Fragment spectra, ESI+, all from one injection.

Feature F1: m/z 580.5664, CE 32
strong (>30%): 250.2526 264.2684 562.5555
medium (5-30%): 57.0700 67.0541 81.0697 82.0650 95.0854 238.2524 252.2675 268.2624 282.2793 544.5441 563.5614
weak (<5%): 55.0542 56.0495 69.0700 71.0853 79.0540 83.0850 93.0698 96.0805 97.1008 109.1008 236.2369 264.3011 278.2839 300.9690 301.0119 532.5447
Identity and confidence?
Cer 37:1;O2, C37H73NO3, [M+H]+; ceramide by its class-specific fragments. Eluted at 549 s.
Peak assignments: 57.0700: C4H9+; 67.0541: C5H7+; 69.0700: C5H9+; 71.0853: C5H11+; 79.0540: C6H7+; 81.0697: C6H9+; 82.0650: C5H8N+; 93.0698: C7H9+; 95.0854: C7H11+; 96.0805: C6H10N+; 238.2524: C16H32N+; 250.2526: C17H32N+; 252.2675: C17H34N+; 264.2684: C18H34N+; 268.2624: C17H34NO+; 282.2793: C18H36NO+; 544.5441: C37H70NO+ loss of 2 H2O; 562.5555: C37H72NO2+ loss of H2O

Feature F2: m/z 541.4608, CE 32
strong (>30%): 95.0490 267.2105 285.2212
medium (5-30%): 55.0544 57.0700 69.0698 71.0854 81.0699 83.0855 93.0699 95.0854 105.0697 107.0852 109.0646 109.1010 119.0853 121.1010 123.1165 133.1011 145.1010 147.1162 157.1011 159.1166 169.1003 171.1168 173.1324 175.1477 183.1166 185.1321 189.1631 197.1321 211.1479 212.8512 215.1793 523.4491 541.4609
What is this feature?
Composition C36H61O3+; not identified further. Eluted at 549 s.
Peak assignments: 55.0544: C4H7+; 57.0700: C4H9+; 69.0698: C5H9+; 71.0854: C5H11+; 81.0699: C6H9+; 83.0855: C6H11+; 93.0699: C7H9+; 95.0490: C6H7O+; 95.0854: C7H11+; 105.0697: C8H9+; 107.0852: C8H11+; 109.0646: C7H9O+; 109.1010: C8H13+; 119.0853: C9H11+; 133.1011: C10H13+; 145.1010: C11H13+; 147.1162: C11H15+; 157.1011: C12H13+; 159.1166: C12H15+; 169.1003: C13H13+; 171.1168: C13H15+; 173.1324: C13H17+; 175.1477: C13H19+; 183.1166: C14H15+; 185.1321: C14H17+; 189.1631: C14H21+; 197.1321: C15H17+; 211.1479: C16H19+; 215.1793: C16H23+; 267.2105: C20H27+; 285.2212: C20H29O+; 523.4491: C36H59O2+ loss of H2O; 541.4609: C36H61O3+ precursor
Structure candidates for C36H60O3 [M+H]+, most likely first: CCCCCCCCCCCCCCCC(=O)OCC=C(C)C=CC=C(C)C=CC12OC1(C)CCCC2(C)C, p=16%; something else, p=84%

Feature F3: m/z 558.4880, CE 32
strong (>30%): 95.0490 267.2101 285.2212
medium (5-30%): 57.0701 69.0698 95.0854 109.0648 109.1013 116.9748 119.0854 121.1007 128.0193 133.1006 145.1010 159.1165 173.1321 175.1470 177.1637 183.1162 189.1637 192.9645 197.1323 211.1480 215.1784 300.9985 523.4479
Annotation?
C36H64NO3+; most likely C36H60O3 as [M+NH4]+. No structure assigned. Eluted at 549 s.
Peak assignments: 57.0701: C4H9+; 69.0698: C5H9+; 95.0490: C6H7O+; 95.0854: C7H11+; 109.0648: C7H9O+; 109.1013: C8H13+; 119.0854: C9H11+; 133.1006: C10H13+; 145.1010: C11H13+; 159.1165: C12H15+; 173.1321: C13H17+; 175.1470: C13H19+; 177.1637: C13H21+; 183.1162: C14H15+; 189.1637: C14H21+; 197.1323: C15H17+; 211.1480: C16H19+; 215.1784: C16H23+; 267.2101: C20H27+; 285.2212: C20H29O+; 523.4479: C36H59O2+ loss of H2O + NH3

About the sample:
Organism: Mus musculus
Instrument: Thermo Q Exactive HF hybrid Orbitrap
Material: liver
Medium: standard chow diet
Project: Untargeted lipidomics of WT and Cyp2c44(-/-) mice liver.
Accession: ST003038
